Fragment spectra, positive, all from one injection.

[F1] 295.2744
[55.055,8] (C4H7+)|[67.055,24] (C5H7+)|[69.071,17] (C5H9+)|[71.086,8] (C5H11+)|[79.055,10] (C6H7+)|[81.071,33] (C6H9+)|[83.086,11] (C6H11+)|[91.055,8] (C7H7+)|[93.071,19] (C7H9+)|[95.050,3] (C6H7O+)|[95.086,29] (C7H11+)|[100.113,4] (C6H14N+ loss of C12H21NO)|[105.070,8] (C8H9+ loss of C10H26N2O)|[107.086,14] (C8H11+ loss of C10H24N2O)|[109.102,13] (C8H13+ loss of C10H22N2O)|[119.086,7] (C9H11+ loss of C9H24N2O)|[121.101,10] (C9H13+ loss of C9H22N2O)|[123.117,7] (C9H15+ loss of C9H20N2O)|[135.117,7] (C10H15+ loss of C8H20N2O)|[149.132,4] (C11H17+ loss of C7H18N2O)|[154.122,4] (C9H16NO+ loss of C9H19N)|[161.133,4] (C12H17+ loss of C6H18N2O)|[179.143,4] (C12H19O+ loss of C6H16N2)|[261.221,7]|[277.215,15]|[278.218,7]|[278.248,31] (C18H32NO+ loss of NH3)|[295.275,100] (C18H35N2O+ (precursor))
Result: Level 4: C18H34N2O | [M+H]+. Energy setting: 27.5.

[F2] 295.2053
[79.055,7] (C6H7+)|[81.070,10] (C6H9+)|[91.055,4] (C7H7+)|[93.071,12] (C7H9+)|[95.086,10] (C7H11+)|[105.070,15] (C8H9+ loss of C13H18O)|[107.086,8] (C8H11+ loss of C13H16O)|[109.101,7] (C8H13+ loss of C13H14O)|[117.070,7] (C9H9+ loss of C12H18O)|[119.086,10] (C9H11+ loss of C12H16O)|[121.101,7] (C9H13+ loss of C12H14O)|[131.086,10] (C10H11+ loss of C11H16O)|[133.101,7] (C10H13+ loss of C11H14O)|[135.080,7] (C9H11O+ loss of C12H16)|[143.085,10] (C11H11+ loss of C10H16O)|[145.101,25] (C11H13+ loss of C10H14O)|[147.080,8] (C10H11O+ loss of C11H16)|[147.116,8] (C11H15+ loss of C10H12O)|[155.085,7] (C12H11+ loss of C9H16O)|[157.101,12] (C12H13+ loss of C9H14O)|[159.117,19] (C12H15+ loss of C9H12O)|[169.101,4] (C13H13+ loss of C8H14O)|[173.132,7] (C13H17+ loss of C8H10O)|[183.116,7] (C14H15+ loss of C7H12O)|[185.132,10] (C14H17+ loss of C7H10O)|[221.133,7] (C17H17+ loss of C4H10O)|[277.194,12]|[295.205,100] (C21H27O+ (precursor))
Result: The ion is C21H27O+. Estimated probability 1.00. Energy setting: 27.5.

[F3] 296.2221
[55.055,3]|[57.071,9] (C4H9+)|[67.055,9] (C5H7+)|[69.071,5] (C5H9+)|[71.086,3]|[79.055,3]|[81.071,12] (C6H9+)|[83.086,2]|[93.071,6] (C7H9+)|[95.086,11] (C7H11+)|[97.102,3]|[107.086,3]|[108.081,5] (C7H10N+ loss of C10H20O3)|[109.102,6] (C8H13+ loss of C9H17NO3)|[110.061,14] (C6H8NO+ loss of C11H22O2)|[112.076,3]|[119.086,2]|[121.102,3]|[123.117,3]|[124.076,13] (C7H10NO+ loss of C10H20O2)|[127.112,3]|[135.117,3]|[222.222,6] (C15H28N+ loss of C2H2O3)|[250.216,76] (C16H28NO+ loss of CH2O2)|[261.221,3]|[278.211,100] (C17H28NO2+ loss of H2O)|[279.232,9]|[296.223,14] (C17H30NO3+ (precursor))
Result: Ion C17H30NO3+, likely [M+H]+ of C17H29NO3; structure open. Estimated probability 0.90. Energy setting: 27.5.

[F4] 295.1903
[55.019,2]|[55.055,4]|[67.055,5] (C5H7+)|[69.071,4] (C5H9+)|[71.086,5] (C5H11+)|[79.055,5] (C6H7+)|[81.071,11] (C6H9+)|[83.050,2]|[91.055,2]|[93.070,6] (C7H9+)|[95.086,7] (C7H11+)|[99.081,2]|[107.086,5] (C8H11+ loss of C9H16O4)|[109.065,4] (C7H9O+ loss of C10H18O3)|[111.044,10] (C6H7O2+ loss of C11H20O2)|[119.086,4] (C9H11+ loss of C8H16O4)|[121.102,5] (C9H13+ loss of C8H14O4)|[135.117,4] (C10H15+ loss of C7H12O4)|[137.060,100] (C8H9O2+ loss of C9H18O2)|[145.101,2]|[147.117,5] (C11H15+ loss of C6H12O4)|[161.096,5] (C11H13O+ loss of C6H14O3)|[161.132,4]|[175.112,4] (C12H15O+ loss of C5H12O3)|[203.180,5] (C15H23+ loss of C2H4O4)|[231.174,5] (C16H23O+ loss of CH2O2 + H2O)|[249.185,7] (C16H25O2+ loss of CH2O2)|[277.180,49] (C17H25O3+ loss of H2O)
Result: Ion C17H27O4+, likely [M+H]+ of C17H26O4; structure open. Estimated probability 0.82. Energy setting: 27.5.

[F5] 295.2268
[55.055,11] (C4H7+)|[67.055,34] (C5H7+)|[69.071,28] (C5H9+)|[71.086,9] (C5H11+)|[79.055,22] (C6H7+)|[81.034,36] (C5H5O+)|[81.071,33] (C6H9+)|[83.050,9] (C5H7O+)|[83.086,9] (C6H11+)|[91.055,12] (C7H7+)|[93.070,30] (C7H9+)|[95.050,28] (C6H7O+)|[95.086,22] (C7H11+)|[97.102,5] (C7H13+ loss of C11H18O3)|[105.070,13] (C8H9+ loss of C10H22O3)|[107.086,22] (C8H11+ loss of C10H20O3)|[109.065,9] (C7H9O+ loss of C11H22O2)|[109.102,14] (C8H13+ loss of C10H18O3)|[119.086,14] (C9H11+ loss of C9H20O3)|[133.101,16] (C10H13+ loss of C8H18O3)|[147.117,10] (C11H15+ loss of C7H16O3)|[151.112,32] (C10H15O+ loss of C8H16O2)|[161.133,9] (C12H17+ loss of C6H14O3)|[165.127,5] (C11H17O+ loss of C7H14O2)|[231.212,8] (C17H27+ loss of CH2O2 + H2O)|[259.206,5] (C18H27O+ loss of 2 H2O)|[277.216,100] (C18H29O2+ loss of H2O)|[295.229,8] (C18H31O3+ (precursor))
Result: The ion is C18H31O3+. Estimated probability 1.00. Energy setting: 27.5.

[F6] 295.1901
[55.019,4] (C3H3O+)|[55.055,7] (C4H7+)|[67.055,13] (C5H7+)|[69.071,5] (C5H9+)|[79.055,4] (C6H7+)|[81.071,18] (C6H9+)|[83.086,5] (C6H11+)|[93.070,6] (C7H9+)|[95.086,6] (C7H11+)|[107.086,6] (C8H11+ loss of C9H16O4)|[109.065,7] (C7H9O+ loss of C10H18O3)|[109.102,8] (C8H13+ loss of C9H14O4)|[111.044,9] (C6H7O2+ loss of C11H20O2)|[111.081,4] (C7H11O+ loss of C10H16O3)|[119.086,4]|[121.101,6] (C9H13+ loss of C8H14O4)|[125.096,4]|[133.102,4] (C10H13+ loss of C7H14O4)|[135.117,6] (C10H15+ loss of C7H12O4)|[137.060,100] (C8H9O2+ loss of C9H18O2)|[147.117,5] (C11H15+ loss of C6H12O4)|[161.097,4]|[231.174,5] (C16H23O+ loss of CH2O2 + H2O)|[249.185,6] (C16H25O2+ loss of CH2O2)|[277.180,47] (C17H25O3+ loss of H2O)|[277.216,12]|[278.220,5]|[295.190,6] (C17H27O4+ (precursor))
Result: The ion is C17H27O4+. Estimated probability 0.99. Energy setting: 27.5.

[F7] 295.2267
[55.019,13] (C3H3O+)|[55.055,26] (C4H7+)|[67.055,52] (C5H7+)|[69.071,23] (C5H9+)|[71.086,15] (C5H11+)|[79.055,33] (C6H7+)|[81.071,54] (C6H9+)|[83.086,23] (C6H11+)|[91.055,13] (C7H7+)|[93.070,44] (C7H9+)|[95.086,41] (C7H11+)|[97.102,19] (C7H13+ loss of C11H18O3)|[105.070,18] (C8H9+ loss of C10H22O3)|[107.086,33] (C8H11+ loss of C10H20O3)|[109.102,31] (C8H13+ loss of C10H18O3)|[119.086,14] (C9H11+ loss of C9H20O3)|[121.102,19] (C9H13+ loss of C9H18O3)|[125.096,15] (C8H13O+ loss of C10H18O2)|[133.065,19] (C9H9O+ loss of C9H22O2)|[133.101,20] (C10H13+ loss of C8H18O3)|[135.117,19] (C10H15+ loss of C8H16O3)|[137.060,100] (C8H9O2+ loss of C10H22O)|[161.132,12] (C12H17+ loss of C6H14O3)|[165.127,13] (C11H17O+ loss of C7H14O2)|[277.180,36]|[277.216,80] (C18H29O2+ loss of H2O)|[278.219,13]|[295.227,56] (C18H31O3+ (precursor))
Result: The ion is C18H31O3+. Estimated probability 1.00. Energy setting: 27.5.

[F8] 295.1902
[55.019,25] (C3H3O+)|[57.034,29] (C3H5O+)|[67.055,69] (C5H7+)|[69.071,41] (C5H9+)|[71.050,27] (C4H7O+)|[79.055,58] (C6H7+)|[81.071,93] (C6H9+)|[83.050,25] (C5H7O+)|[83.086,24] (C6H11+)|[91.055,62] (C7H7+)|[93.070,66] (C7H9+)|[95.050,89] (C6H7O+)|[95.086,69] (C7H11+)|[97.065,48] (C6H9O+ loss of C11H18O3)|[105.070,52] (C8H9+ loss of C9H18O4)|[107.050,35] (C7H7O+ loss of C10H20O3)|[107.086,55] (C8H11+ loss of C9H16O4)|[109.101,44] (C8H13+ loss of C9H14O4)|[111.081,24] (C7H11O+ loss of C10H16O3)|[119.086,46] (C9H11+ loss of C8H16O4)|[121.101,26] (C9H13+ loss of C8H14O4)|[133.101,44] (C10H13+ loss of C7H14O4)|[161.132,40]|[163.112,25]|[179.143,58]|[221.154,94]|[277.215,61]|[295.190,100] (C17H27O4+ (precursor))
Result: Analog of Sterebin A (CC(=O)C=CC1C(C)(O)C(O)C(O)C2C(C)(C)CCCC21C); mass difference -16.0313, -CH4. 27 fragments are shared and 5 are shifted. So [M+H]+ of C17H26O4. The formula is firmer than the structure. Energy setting: 27.5.

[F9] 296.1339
[53.040,3]|[81.034,7] (C5H5O+)|[85.029,4]|[97.029,1]|[99.045,100] (C5H7O2+ loss of C6H15NO6)|[117.055,39] (C5H9O3+ loss of C6H13NO5)|[137.060,6] (C8H9O2+ loss of C3H13NO6)|[147.044,3]|[163.039,3]|[165.055,3]|[193.050,3]|[237.039,2]|[251.054,1]|[253.070,4]
Result: Ion C11H22NO8+, likely [M+NH4]+ of C11H18O8; structure open. Estimated probability 0.99. Energy setting: 27.5.

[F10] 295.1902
[55.055,33] (C4H7+)|[67.055,73] (C5H7+)|[69.071,30] (C5H9+)|[71.050,33] (C4H7O+)|[79.055,56] (C6H7+)|[81.071,84] (C6H9+)|[83.050,27] (C5H7O+)|[83.086,31] (C6H11+)|[91.055,57] (C7H7+)|[93.070,77] (C7H9+)|[95.050,92] (C6H7O+)|[95.086,68] (C7H11+)|[97.065,49] (C6H9O+ loss of C11H18O3)|[105.070,51] (C8H9+ loss of C9H18O4)|[107.050,35] (C7H7O+ loss of C10H20O3)|[107.086,48] (C8H11+ loss of C9H16O4)|[109.102,30] (C8H13+ loss of C9H14O4)|[111.081,36] (C7H11O+ loss of C10H16O3)|[119.086,46] (C9H11+ loss of C8H16O4)|[133.065,27] (C9H9O+ loss of C8H18O3)|[133.101,29] (C10H13+ loss of C7H14O4)|[135.117,29] (C10H15+ loss of C7H12O4)|[161.132,32]|[163.112,26]|[179.143,63]|[221.153,90]|[277.216,64]|[295.190,100] (C17H27O4+ (precursor))
Result: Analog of Sterebin A (CC(=O)C=CC1C(C)(O)C(O)C(O)C2C(C)(C)CCCC21C); mass difference -16.0313, -CH4. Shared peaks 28, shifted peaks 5. Formula C17H26O4, [M+H]+. Treat the relationship as a lead only. Energy setting: 27.5.

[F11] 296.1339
[53.040,2]|[60.002,1]|[69.034,3]|[70.992,1]|[71.050,2]|[81.034,9] (C5H5O+)|[85.029,6] (C4H5O2+)|[97.029,2]|[99.045,100] (C5H7O2+ loss of C6H15NO6)|[109.029,2]|[117.055,26] (C5H9O3+ loss of C6H13NO5)|[121.065,1]|[127.039,2]|[128.070,2]|[136.062,2]|[145.049,2]|[192.102,7]|[193.098,2]|[236.091,1]|[261.097,7] (C11H17O7+ loss of H2O + NH3)
Result: Ion C11H22NO8+, likely [M+NH4]+ of C11H18O8; structure open. Estimated probability 0.98. Energy setting: 27.5.

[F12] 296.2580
[55.055,6] (C4H7+)|[57.071,33] (C4H9+)|[67.055,39] (C5H7+)|[69.071,33] (C5H9+)|[71.086,14] (C5H11+)|[79.055,16] (C6H7+)|[81.071,57] (C6H9+)|[83.086,15] (C6H11+)|[85.102,5] (C6H13+)|[91.055,6] (C7H7+)|[93.071,26] (C7H9+)|[95.086,56] (C7H11+)|[97.065,6] (C6H9O+ loss of C12H25NO)|[97.102,16] (C7H13+ loss of C11H21NO2)|[107.086,19] (C8H11+ loss of C10H23NO2)|[109.102,30] (C8H13+ loss of C10H21NO2)|[111.080,6] (C7H11O+ loss of C11H23NO)|[121.102,23] (C9H13+ loss of C9H21NO2)|[123.117,12] (C9H15+ loss of C9H19NO2)|[133.101,11] (C10H13+ loss of C8H21NO2)|[135.117,19] (C10H15+ loss of C8H19NO2)|[137.132,4] (C10H17+ loss of C8H17NO2)|[147.117,5] (C11H15+ loss of C7H19NO2)|[243.211,10] (C18H27+ loss of 2 H2O + NH3)|[261.221,19] (C18H29O+ loss of H2O + NH3)|[278.248,16] (C18H32NO+ loss of H2O)|[279.232,56] (C18H31O2+ loss of NH3)|[296.258,100] (C18H34NO2+ (precursor))
Result: The ion is C18H34NO2+. Estimated probability 1.00. Energy setting: 27.5.

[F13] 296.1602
[61.029,1]|[162.103,36] (C9H12N3+ loss of C5H10O4)|[174.103,1]|[204.113,1]|[278.150,3] (C14H20N3O3+ loss of H2O)|[296.160,100] (C14H22N3O4+ (precursor))
Result: Ion C14H22N3O4+, likely [M+H]+ of C14H21N3O4; structure open. Estimated probability 0.80. Energy setting: 27.5.
Structure candidates for C14H21N3O4 [M+H]+, most likely first: 0.19 Cc1cc2nc(N)n(CC(O)C(O)C(O)CO)c2cc1C (in silico) | 0.81 not listed

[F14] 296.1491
[87.044,2]|[99.045,2]|[101.060,3]|[120.081,5] (C8H10N+ loss of C7H12O5)|[130.065,3]|[130.086,4]|[132.081,100] (C9H10N+ loss of C6H12O5)|[136.076,5] (C8H10NO+ loss of C7H12O4)|[137.079,2]|[150.091,2]|[164.093,27]|[178.086,21] (C10H12NO2+ loss of C5H10O3)|[218.117,17] (C13H16NO2+ loss of C2H6O3)|[232.133,4] (C14H18NO2+ loss of CH2O2 + H2O)|[250.143,9] (C14H20NO3+ loss of CH2O2)|[264.124,2]|[296.150,36] (C15H22NO5+ (precursor))
Result: Ion C15H22NO5+, likely [M+H]+ of C15H21NO5; structure open. Likely class: Carboxylic acids and derivatives. Estimated probability 0.93. Energy setting: 27.5.

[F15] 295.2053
[67.055,7] (C5H7+)|[81.071,9] (C6H9+)|[91.055,11] (C7H7+)|[93.070,14] (C7H9+)|[95.086,7] (C7H11+)|[105.070,23] (C8H9+ loss of C13H18O)|[107.086,13] (C8H11+ loss of C13H16O)|[111.081,9] (C7H11O+ loss of C14H16)|[117.070,7] (C9H9+ loss of C12H18O)|[119.086,13] (C9H11+ loss of C12H16O)|[121.101,8] (C9H13+ loss of C12H14O)|[131.086,13] (C10H11+ loss of C11H16O)|[133.101,11] (C10H13+ loss of C11H14O)|[143.086,12] (C11H11+ loss of C10H16O)|[145.101,31] (C11H13+ loss of C10H14O)|[147.080,8] (C10H11O+ loss of C11H16)|[147.116,8] (C11H15+ loss of C10H12O)|[157.101,16] (C12H13+ loss of C9H14O)|[159.117,24] (C12H15+ loss of C9H12O)|[171.117,8] (C13H15+ loss of C8H12O)|[173.132,8] (C13H17+ loss of C8H10O)|[183.117,7] (C14H15+ loss of C7H12O)|[185.132,14] (C14H17+ loss of C7H10O)|[195.117,10] (C15H15+ loss of C6H12O)|[197.132,8] (C15H17+ loss of C6H10O)|[251.179,9] (C19H23+ loss of C2H4O)|[277.195,14] (C21H25+ loss of H2O)|[295.206,100] (C21H27O+ (precursor))
Result: The ion is C21H27O+. Estimated probability 1.00. Energy setting: 27.5.

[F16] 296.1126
[56.050,2]|[69.034,1]|[70.066,1]|[72.082,4]|[74.925,1]|[85.029,1]|[87.044,1]|[97.029,1]|[99.045,4] (C5H7O2+ loss of C9H11NO4)|[100.012,1]|[102.055,94] (C4H8NO2+ loss of C10H10O4)|[114.092,19] (C6H12NO+ loss of C8H6O5)|[117.055,2]|[127.039,4]|[127.063,2]|[128.071,5] (C6H10NO2+ loss of C8H8O4)|[137.023,59] (C7H5O3+ loss of C7H13NO3)|[142.086,23] (C7H12NO2+ loss of C7H6O4)|[160.097,33] (C7H14NO3+ loss of C7H4O3)|[178.086,31] (C10H12NO2+ loss of C4H6O4)|[192.102,5] (C11H14NO2+ loss of C3H4O4)|[195.048,1]|[212.074,4]|[250.107,33] (C13H16NO4+ loss of CH2O2)|[260.095,2]|[268.118,14] (C13H18NO5+ loss of CO)|[296.113,100] (C14H18NO6+ (precursor))
Result: Ion C14H18NO6+, likely [M+H]+ of C14H17NO6; structure open. Estimated probability 0.72. Energy setting: 27.5.

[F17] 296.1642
[91.055,2]|[93.070,5] (C7H9+)|[95.050,1]|[103.055,3]|[121.065,100] (C8H9O+ loss of C11H13NO)|[176.107,33] (C11H14NO+ loss of C8H8O)|[296.164,41] (C19H22NO2+ (precursor))
Result: The ion is C19H22NO2+. Estimated probability 1.00. Energy setting: 27.5.
Structure candidates for C19H21NO2 [M+H]+, most likely first: 0.13 O=C1c2ccccc2CCC1CNCCc1ccc(O)cc1 | 0.87 not listed

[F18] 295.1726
[55.055,12]|[57.071,13] (C4H9+)|[67.055,33] (C5H7+)|[69.071,38] (C5H9+)|[71.086,28] (C5H11+)|[79.055,25] (C6H7+)|[81.071,36] (C6H9+)|[83.086,29] (C6H11+)|[93.070,32] (C7H9+)|[95.050,10] (C6H7O+)|[95.086,36] (C7H11+)|[97.102,11] (C7H13+ loss of C10H14O2S)|[105.070,77] (C8H9+ loss of C9H18O2S)|[107.086,19] (C8H11+ loss of C9H16O2S)|[121.102,12] (C9H13+ loss of C8H14O2S)|[133.065,78] (C9H9O+ loss of C8H18OS)|[134.073,42] (C9H10O+•)|[135.081,100] (C9H11O+ loss of C8H16OS)|[151.076,24] (C9H11O2+ loss of C8H16S)|[151.112,10] (C10H15O+ loss of C7H12OS)|[165.037,74] (C9H9OS+ loss of C8H18O)|[179.052,11] (C10H11OS+ loss of C7H16O)|[254.124,13]|[254.248,40]|[272.135,11]|[277.160,38]|[277.215,52]|[295.174,49] (C17H27O2S+ (precursor))
Result: The ion is C17H27O2S+. Estimated probability 0.91. Energy setting: 27.5.

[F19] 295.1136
[81.034,16] (C5H5O+)|[87.056,41] (C3H7N2O+)|[95.050,4]|[96.045,8] (C5H6NO+ loss of C5H13NO7)|[97.029,10] (C5H5O2+ loss of C5H14N2O6)|[108.045,13] (C6H6NO+ loss of C4H13NO7)|[122.060,12] (C7H8NO+ loss of C3H11NO7)|[126.055,4] (C6H8NO2+ loss of C4H11NO6)|[127.039,4] (C6H7O3+ loss of C4H12N2O5)|[128.034,4] (C5H6NO3+ loss of C5H13NO5)|[133.061,16] (C4H9N2O3+ loss of C6H10O5)|[134.060,8] (C8H8NO+ loss of C2H11NO7)|[143.058,4]|[145.061,20] (C5H9N2O3+ loss of C5H10O5)|[150.055,16] (C8H8NO2+ loss of C2H11NO6)|[152.034,8] (C7H6NO3+ loss of C3H13NO5)|[154.050,13] (C7H8NO3+ loss of C3H11NO5)|[154.086,15] (C8H12NO2+ loss of C2H7NO6)|[156.065,8] (C7H10NO3+ loss of C3H9NO5)|[165.066,11] (C8H9N2O2+ loss of C2H10O6)|[166.050,10] (C8H8NO3+ loss of C2H11NO5)|[167.081,4] (C8H11N2O2+ loss of C2H8O6)|[194.045,49] (C9H8NO4+ loss of CH11NO4)|[197.092,9] (C9H13N2O3+ loss of CH6O5)|[211.071,81] (C9H11N2O4+ loss of CH8O4)|[241.082,4] (C10H13N2O5+ loss of 3 H2O)|[259.092,100] (C10H15N2O6+ loss of 2 H2O)|[277.105,21]
Result: Ion C10H19N2O8+, likely [M+H]+ of C10H18N2O8; structure open. Likely class: Carboxylic acids and derivatives. Estimated probability 0.98. Energy setting: 27.5.
Structure candidates for C10H18N2O8 [M+H]+, most likely first: 0.31 Fructose-asparagine, NC(=O)CC(NCC(=O)C(O)C(O)C(O)CO)C(=O)O | 0.04 NC(=O)CC(NCC1(O)OCC(O)C(O)C1O)C(=O)O | 0.04 NC(=O)CC(NC(C=O)C(O)C(O)C(O)CO)C(=O)O (in silico) | 0.61 not listed

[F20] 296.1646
[91.055,2]|[93.070,7] (C7H9+)|[103.055,3]|[121.065,100] (C8H9O+ loss of C11H13NO)|[176.107,36] (C11H14NO+ loss of C8H8O)|[296.164,46] (C19H22NO2+ (precursor))
Result: The ion is C19H22NO2+. Estimated probability 1.00. Energy setting: 27.5.
Structure candidates for C19H21NO2 [M+H]+, most likely first: 0.13 O=C1c2ccccc2CCC1CNCCc1ccc(O)cc1 | 0.87 not listed

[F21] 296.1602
[57.034,1]|[69.034,1]|[70.008,1]|[89.025,1]|[162.103,34] (C9H12N3+ loss of C5H10O4)|[174.102,1]|[230.129,1]|[278.149,3]|[281.107,1]|[296.160,100] (C14H22N3O4+ (precursor))
Result: Ion C14H22N3O4+, likely [M+H]+ of C14H21N3O4; structure open. Estimated probability 0.80. Energy setting: 27.5.
Structure candidates for C14H21N3O4 [M+H]+, most likely first: 0.19 Cc1cc2nc(N)n(CC(O)C(O)C(O)CO)c2cc1C (in silico) | 0.81 not listed

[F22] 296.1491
[87.044,2]|[99.045,2]|[101.060,3]|[120.081,5] (C8H10N+ loss of C7H12O5)|[130.065,3]|[130.086,4]|[132.081,100] (C9H10N+ loss of C6H12O5)|[136.076,5] (C8H10NO+ loss of C7H12O4)|[137.079,2]|[150.091,2]|[164.093,27]|[178.086,21] (C10H12NO2+ loss of C5H10O3)|[218.117,17] (C13H16NO2+ loss of C2H6O3)|[232.133,4] (C14H18NO2+ loss of CH2O2 + H2O)|[250.143,9] (C14H20NO3+ loss of CH2O2)|[264.124,2]|[296.150,36] (C15H22NO5+ (precursor))
Result: Ion C15H22NO5+, likely [M+H]+ of C15H21NO5; structure open. Likely class: Carboxylic acids and derivatives. Estimated probability 0.93. Energy setting: 27.5.

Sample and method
Species named by the depositors: Coptis chinensis
Mass spectrometer: Q Exactive
Project: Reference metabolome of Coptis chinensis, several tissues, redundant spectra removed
